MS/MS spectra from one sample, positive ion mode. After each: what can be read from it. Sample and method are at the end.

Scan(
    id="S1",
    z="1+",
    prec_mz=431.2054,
    peaks=[(297.132, 5, "C15H21O6+"), (134.068, 9), (133.065, 100, "C9H9O+"), (129.055, 4), (119.085, 4), (111.044, 4, "C6H7O2+"), (109.101, 4), (107.086, 5, "C8H11+"), (89.060, 4), (69.034, 3)]
)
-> The ion is C24H31O7+. Another ion of the same compound would help confirm this. (p = 0.91). Elutes at 211 s.

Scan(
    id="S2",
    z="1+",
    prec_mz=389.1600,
    peaks=[(221.976, 5), (220.973, 100, "C4H6NaO7S+"), (202.962, 51, "C4H4NaO6S+"), (155.107, 7, "C9H15O2+"), (149.060, 38, "C9H9O2+"), (109.101, 6, "C8H13+"), (105.034, 13, "C7H5O+"), (95.086, 5, "C7H11+"), (89.060, 5, "C4H9O2+"), (85.029, 10, "C4H5O2+")]
)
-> C16H30NaO7S+; most likely C16H30O7S as [M+Na]+. No structure assigned. Likely class: Fatty Acyls. Another ion of the same compound would help confirm this. (p = 0.91). Elutes at 208 s.

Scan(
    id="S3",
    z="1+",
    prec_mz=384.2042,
    peaks=[(199.994, 4), (198.991, 76, "C4H7O7S+"), (180.980, 32, "C4H5O6S+"), (117.018, 4), (101.023, 7, "C4H5O3+"), (99.008, 15, "C4H3O3+"), (86.105, 7), (85.101, 100, "C6H13+"), (57.070, 6, "C4H9+")]
)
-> C16H34NO7S+; most likely C16H30O7S as [M+NH4]+. No structure assigned. (p = 0.99). Elutes at 207 s.
Candidates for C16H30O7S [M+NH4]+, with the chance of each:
- 1,4-di(hexan-2-yloxy)-1,4-dioxobutane-2-sulfonic acid, CCCCC(C)OC(=O)CC(C(=O)OC(C)CCCC)S(=O)(=O)O (0.06)
- CC(C)CC(C)OC(=O)CC(C(=O)OC(C)CC(C)C)S(=O)(=O)O (0.05)
- 1,4-bis(2-ethylbutoxy)-1,4-dioxobutane-2-sulfonic acid, CCC(CC)COC(=O)CC(C(=O)OCC(CC)CC)S(=O)(=O)O (0.04)
- 1,4-dihexoxy-1,4-dioxobutane-2-sulfonic acid, CCCCCCOC(=O)CC(C(=O)OCCCCCC)S(=O)(=O)O (0.03)
- CC(OC(=O)CC(C(=O)OC(C)C(C)(C)C)S(=O)(=O)O)C(C)(C)C (0.03)
- other (0.79)

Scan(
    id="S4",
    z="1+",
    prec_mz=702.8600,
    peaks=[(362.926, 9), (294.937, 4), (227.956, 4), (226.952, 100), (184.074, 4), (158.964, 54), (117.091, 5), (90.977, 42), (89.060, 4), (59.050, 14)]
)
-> No confident match or formula. Elutes at 446 s.

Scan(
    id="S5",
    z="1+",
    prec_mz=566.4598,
    peaks=[(312.297, 21), (311.294, 100, "C20H39O2+"), (310.309, 8, "C20H40NO+"), (282.278, 11, "C18H36NO+"), (265.272, 6), (264.269, 34, "C18H34N+"), (252.269, 4), (236.238, 9, "C16H30N+"), (89.060, 7), (59.050, 4)]
)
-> The ion is C30H64NO8+. Likely class: Fatty Acyls. (p = 0.99). Elutes at 333 s.

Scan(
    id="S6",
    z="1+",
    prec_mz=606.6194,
    peaks=[(588.608, 15, "C40H78NO+ (H2O lost)"), (340.358, 24, "C22H46NO+"), (284.296, 10, "C18H38NO+"), (267.288, 17), (266.284, 100, "C18H36N+"), (97.101, 5, "C7H13+"), (87.044, 15, "C4H7O2+"), (81.070, 6, "C6H9+"), (69.070, 8, "C5H9+"), (59.050, 11, "C3H7O+")]
)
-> The ion is C40H80NO2+. (p = 0.93). Elutes at 342 s.

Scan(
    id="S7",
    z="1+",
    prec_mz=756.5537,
    peaks=[(185.077, 3), (184.073, 100, "C5H15NO4P+"), (146.982, 12), (125.000, 4, "C2H6O4P+"), (86.097, 15, "C5H12N+"), (60.081, 3)]
)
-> C42H79NO8P+; most likely C42H78NO8P as [M+H]+. No structure assigned. (p = 0.96). Elutes at 463 s.

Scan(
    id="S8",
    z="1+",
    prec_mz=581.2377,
    peaks=[(581.239, 100, "C33H33N4O6+ (precursor)"), (509.213, 38), (508.211, 96, "C32H30NO5+ (CH3N3O lost)"), (449.198, 51, "C28H25N4O2+"), (297.122, 23, "C17H17N2O3+"), (285.123, 71, "C16H17N2O3+"), (267.113, 47, "C16H15N2O2+"), (251.117, 26, "C16H15N2O+"), (225.102, 50, "C14H13N2O+"), (89.060, 20)]
)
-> The ion is C33H33N4O6+. (p = 0.91). Elutes at 219 s.

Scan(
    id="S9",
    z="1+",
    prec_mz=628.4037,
    peaks=[(400.330, 28), (399.326, 100, "C27H43O2+"), (125.096, 26, "C8H13O+"), (121.101, 26, "C9H13+"), (109.101, 38, "C8H13+"), (107.086, 30, "C8H11+"), (95.086, 50, "C7H11+"), (89.060, 37, "C4H9O2+"), (81.070, 58, "C6H9+"), (59.050, 32, "C3H7O+")]
)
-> C33H58NO10+; most likely C33H54O10 as [M+NH4]+. No structure assigned. (p = 0.90). Elutes at 209 s.

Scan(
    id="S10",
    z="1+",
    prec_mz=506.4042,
    peaks=[(471.369, 50, "C27H51O6+ (H2O + NH3 lost)"), (465.334, 19), (341.306, 40, "C21H41O3+"), (149.081, 16, "C6H13O4+"), (131.070, 100, "C6H11O3+"), (129.054, 26, "C6H9O3+"), (87.044, 18, "C4H7O2+"), (75.044, 54, "C3H7O2+"), (57.070, 18, "C4H9+"), (57.034, 44, "C3H5O+")]
)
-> C27H56NO7+; most likely C27H52O7 as [M+NH4]+. No structure assigned. (p = 0.95). Elutes at 325 s.

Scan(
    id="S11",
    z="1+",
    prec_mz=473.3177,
    peaks=[(418.260, 11), (417.255, 29, "C25H38O3P+ (C4H8 lost)"), (362.197, 28), (361.193, 100, "C21H30O3P+"), (305.130, 51, "C17H22O3P+"), (249.067, 30, "C13H14O3P+"), (153.091, 22), (111.081, 22), (95.049, 52), (57.070, 8, "C4H9+")]
)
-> C29H46O3P+; most likely C29H45O3P as [M+H]+. No structure assigned. (p = 0.90). Elutes at 341 s.
Candidates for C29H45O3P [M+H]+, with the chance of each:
- CC(C)(C)c1ccc(OP(C)(=O)Oc2ccc(C(C)(C)C)cc2C(C)(C)C)c(C(C)(C)C)c1 (0.25)
- bis(2,4-ditert-butylphenyl) methyl phosphite, COP(Oc1ccc(C(C)(C)C)cc1C(C)(C)C)Oc1ccc(C(C)(C)C)cc1C(C)(C)C (0.14)
- Cc1cc(C(C)(C)C)c(OP(O)Oc2ccc(C(C)(C)C)cc2C(C)(C)C)c(C(C)(C)C)c1 (0.11)
- other (0.50)

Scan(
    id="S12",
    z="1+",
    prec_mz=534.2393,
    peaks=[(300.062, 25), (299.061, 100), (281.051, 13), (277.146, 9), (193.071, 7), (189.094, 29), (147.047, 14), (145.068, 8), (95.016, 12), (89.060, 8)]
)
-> Unknown. Elutes at 288 s.

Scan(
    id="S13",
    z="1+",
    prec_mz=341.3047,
    peaks=[(341.306, 100, "C21H41O3+ (precursor)"), (109.101, 25, "C8H13+"), (97.101, 19, "C7H13+"), (95.086, 38, "C7H11+"), (83.086, 21, "C6H11+"), (81.070, 26, "C6H9+"), (71.086, 23, "C5H11+"), (69.070, 16, "C5H9+"), (67.055, 12, "C5H7+"), (57.070, 27, "C4H9+")]
)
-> The ion is C21H41O3+. (p = 1.00). Elutes at 305 s.
Candidates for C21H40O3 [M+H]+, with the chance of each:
- (2-heptadec-8-enyl-1,3-dioxolan-4-yl)methanol, CCCCCCCCC=CCCCCCCCC1OCC(CO)O1 (0.14)
- other (0.86)

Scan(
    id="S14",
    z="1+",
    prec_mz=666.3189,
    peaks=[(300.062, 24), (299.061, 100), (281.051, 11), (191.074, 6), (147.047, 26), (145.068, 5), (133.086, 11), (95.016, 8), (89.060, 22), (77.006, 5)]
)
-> No annotation. Elutes at 285 s.

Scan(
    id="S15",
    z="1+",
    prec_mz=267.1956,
    peaks=[(267.195, 84, "C16H27O3+ (precursor)"), (249.185, 100, "C16H25O2+ (H2O lost)"), (109.065, 33, "C7H9O+"), (107.086, 23, "C8H11+"), (95.086, 34, "C7H11+"), (95.049, 25, "C6H7O+"), (93.070, 26, "C7H9+"), (82.989, 20), (81.070, 28, "C6H9+"), (67.055, 20, "C5H7+")]
)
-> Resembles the [M+H-2H2O]+ spectrum of FA 18:2;O3 (m/z 293.2111); the precursor differs by -C2H2. That gives C16H27O3+. The scaffold is a hypothesis. Elutes at 207 s.

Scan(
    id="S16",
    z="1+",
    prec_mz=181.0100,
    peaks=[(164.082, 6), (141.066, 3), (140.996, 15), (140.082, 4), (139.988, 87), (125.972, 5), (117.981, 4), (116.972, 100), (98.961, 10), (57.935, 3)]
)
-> Unknown. Elutes at 379 s.

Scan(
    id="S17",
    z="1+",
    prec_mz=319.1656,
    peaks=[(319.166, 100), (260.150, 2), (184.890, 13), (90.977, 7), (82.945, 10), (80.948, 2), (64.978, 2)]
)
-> No annotation. Elutes at 449 s.

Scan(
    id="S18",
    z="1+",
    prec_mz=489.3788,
    peaks=[(341.305, 48, "C21H41O3+"), (149.081, 28, "C6H13O4+"), (131.070, 74, "C6H11O3+"), (129.055, 31, "C6H9O3+"), (109.101, 20, "C8H13+"), (95.086, 34, "C7H11+"), (87.044, 23, "C4H7O2+"), (81.070, 23, "C6H9+"), (75.044, 100, "C3H7O2+"), (57.034, 81, "C3H5O+")]
)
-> C27H53O7+; most likely C27H52O7 as [M+H]+. No structure assigned. (p = 0.91). Elutes at 295 s.

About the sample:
Sample origin: Homo sapiens
Mass spectrometer: Q Exactive
Study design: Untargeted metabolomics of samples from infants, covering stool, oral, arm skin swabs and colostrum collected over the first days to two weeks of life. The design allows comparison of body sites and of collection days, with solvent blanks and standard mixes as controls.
Material: feces
Method: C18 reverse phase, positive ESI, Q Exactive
Time: day 7
Extract: ethanol-water (9:1)
Tags: SEED, untargeted metabolomics, fecal
